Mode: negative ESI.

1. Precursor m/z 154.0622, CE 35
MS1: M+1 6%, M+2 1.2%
{"peaks": [[40.0188, 48], [41.9981, 74], [59.0134, 245], [66.0345, 76, "C4H4N- loss of C2H4N2O2"], [67.0298, 200, "C3H3N2- loss of C3H5NO2"], [72.0087, 150, "C2H2NO2- loss of C4H6N2"], [74.0243, 36, "C2H4NO2- glycinate"], [80.0375, 184, "C4H4N2-•"], [81.0454, 241, "C4H5N2- (*Cc1cnc[nH]1)"], [93.0453, 999, "C5H5N2- loss of CH3NO2"], [108.0562, 42, "C5H6N3- loss of CH2O2"], [109.0403, 31, "C5H5N2O- loss of CH3NO"], [110.0718, 121, "C5H8N3- loss of CO2"], [136.0510, 38, "C6H6N3O- loss of H2O"], [137.0350, 149, "C6H5N2O2- loss of NH3"], [154.0616, 296, "C6H8N3O2- (precursor)"]]}
Result: [M-H]-, C6H9N3O2, NC(Cc1cnc[nH]1)C(=O)O, histidine [level 2]. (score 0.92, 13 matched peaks). Observed at 526 s.

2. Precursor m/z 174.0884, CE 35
{"peaks": [[41.9982, 64, "CNO- loss of C5H12N2O2"], [43.9796, 35], [51.0100, 36], [54.9673, 37], [58.0295, 48, "C2H4NO- loss of C4H8N2O2"], [59.0136, 63, "C2H3O2- loss of C4H9N3O"], [61.9879, 116], [62.0840, 31], [68.9954, 64], [76.9696, 148], [77.9692, 137], [88.0397, 37], [95.9798, 47], [131.0820, 999, "C5H11N2O2- loss of HNCO"], [154.9469, 70], [155.9463, 559], [156.9434, 86]]}
Result: Composition C6H12N3O3-; not identified further. Observed at 526 s.

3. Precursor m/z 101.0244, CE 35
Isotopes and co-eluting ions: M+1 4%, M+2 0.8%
{"peaks": [[41.0029, 360, "C2HO- loss of C2H4O2"], [57.0342, 999, "C3H5O- loss of CO2"], [101.0240, 36, "C4H5O3- (precursor)"]]}
Result: Composition C4H5O3-; not identified further. Observed at 528 s.

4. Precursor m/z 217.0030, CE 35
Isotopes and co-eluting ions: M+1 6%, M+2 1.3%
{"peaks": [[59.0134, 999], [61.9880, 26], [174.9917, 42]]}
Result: No confident match or formula. Observed at 528 s.

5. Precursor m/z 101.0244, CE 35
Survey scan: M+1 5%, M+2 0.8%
{"peaks": [[41.0029, 300, "C2HO- loss of C2H4O2"], [41.9981, 328], [42.9952, 66], [43.0015, 123], [43.0072, 50], [46.0266, 33], [57.0342, 999, "C3H5O- loss of CO2"], [58.0376, 37], [59.0134, 664, "C2H3O2- loss of C2H2O"], [59.0384, 143], [59.0409, 31], [68.8949, 32], [73.0291, 132, "C3H5O2- loss of CO"], [77.8794, 29]]}
Result: Composition C4H5O3-; not identified further. Observed at 530 s.

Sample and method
Organism or sample type: Homo sapiens
Mass spectrometer: Thermo Orbitrap Fusion Lumos Tribrid
Clinical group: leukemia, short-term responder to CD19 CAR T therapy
Method: HILIC negative
Time: day 28 after CAR T infusion
Treatment: CD19 CAR T cell therapy
Material: bone marrow serum
This injection: outcome: Short term responders
Data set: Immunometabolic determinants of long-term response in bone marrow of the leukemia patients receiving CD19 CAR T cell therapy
